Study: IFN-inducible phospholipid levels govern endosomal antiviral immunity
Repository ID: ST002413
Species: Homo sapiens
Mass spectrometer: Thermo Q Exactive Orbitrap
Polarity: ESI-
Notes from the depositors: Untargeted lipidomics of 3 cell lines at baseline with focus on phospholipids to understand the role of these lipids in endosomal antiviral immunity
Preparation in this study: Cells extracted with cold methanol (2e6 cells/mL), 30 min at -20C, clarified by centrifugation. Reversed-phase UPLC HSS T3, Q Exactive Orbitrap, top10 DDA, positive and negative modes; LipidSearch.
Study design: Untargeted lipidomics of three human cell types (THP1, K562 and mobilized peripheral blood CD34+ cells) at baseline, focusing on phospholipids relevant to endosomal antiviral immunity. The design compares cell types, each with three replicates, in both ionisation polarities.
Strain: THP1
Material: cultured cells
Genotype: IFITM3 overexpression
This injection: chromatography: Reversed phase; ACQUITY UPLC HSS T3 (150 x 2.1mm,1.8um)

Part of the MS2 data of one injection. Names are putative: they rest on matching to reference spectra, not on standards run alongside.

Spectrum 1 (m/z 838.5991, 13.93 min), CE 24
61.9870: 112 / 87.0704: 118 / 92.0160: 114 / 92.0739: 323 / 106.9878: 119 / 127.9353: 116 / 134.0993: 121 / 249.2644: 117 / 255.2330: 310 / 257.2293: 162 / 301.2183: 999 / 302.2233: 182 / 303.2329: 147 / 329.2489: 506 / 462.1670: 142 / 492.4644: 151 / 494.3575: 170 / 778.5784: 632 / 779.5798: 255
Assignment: The ion is C47H85NO9P-. Likely class: Glycerophospholipids.

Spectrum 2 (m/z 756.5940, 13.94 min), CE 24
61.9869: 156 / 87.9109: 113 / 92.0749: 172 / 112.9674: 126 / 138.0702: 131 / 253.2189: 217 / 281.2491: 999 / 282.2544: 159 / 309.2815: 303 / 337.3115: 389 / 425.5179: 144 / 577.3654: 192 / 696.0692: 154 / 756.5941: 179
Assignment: The ion is C43H83NO7P-. Likely class: Glycerophospholipids.

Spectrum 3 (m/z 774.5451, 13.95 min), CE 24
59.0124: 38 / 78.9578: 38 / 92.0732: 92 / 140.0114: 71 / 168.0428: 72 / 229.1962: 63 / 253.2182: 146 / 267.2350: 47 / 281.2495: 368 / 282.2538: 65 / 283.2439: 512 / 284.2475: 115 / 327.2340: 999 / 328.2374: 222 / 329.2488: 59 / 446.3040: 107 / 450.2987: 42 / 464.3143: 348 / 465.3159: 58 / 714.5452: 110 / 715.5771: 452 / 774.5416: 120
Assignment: Fragments: 446.3040 C23H45NO5P-, 327.2340 C22H31O2-, 283.2439 C21H31-. Level 3: C45H78NO7P | [M-H]- | PE O-40:7 or isomer. Belongs to ether phosphatidylethanolamine.

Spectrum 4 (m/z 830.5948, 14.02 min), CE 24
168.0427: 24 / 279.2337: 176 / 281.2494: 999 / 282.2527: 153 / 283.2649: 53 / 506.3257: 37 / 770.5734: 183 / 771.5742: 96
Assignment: Head-group and chain ions give phosphatidylcholine: PC 18:1_18:1, C44H84NO8P, [M+HCOO]-. Chain lengths come from the fragments; sn-positions and double-bond positions are open.

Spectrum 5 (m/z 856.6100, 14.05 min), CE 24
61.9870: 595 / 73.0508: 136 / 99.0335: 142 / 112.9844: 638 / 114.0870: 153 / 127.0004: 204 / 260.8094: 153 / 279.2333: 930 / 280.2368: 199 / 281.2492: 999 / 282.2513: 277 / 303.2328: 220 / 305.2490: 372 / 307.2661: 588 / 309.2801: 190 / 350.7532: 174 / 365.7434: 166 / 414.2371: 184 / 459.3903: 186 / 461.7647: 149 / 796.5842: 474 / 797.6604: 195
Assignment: Head-group and chain ions give phosphatidylcholine: PC 18:1_20:2, C46H86NO8P, [M+HCOO]-.
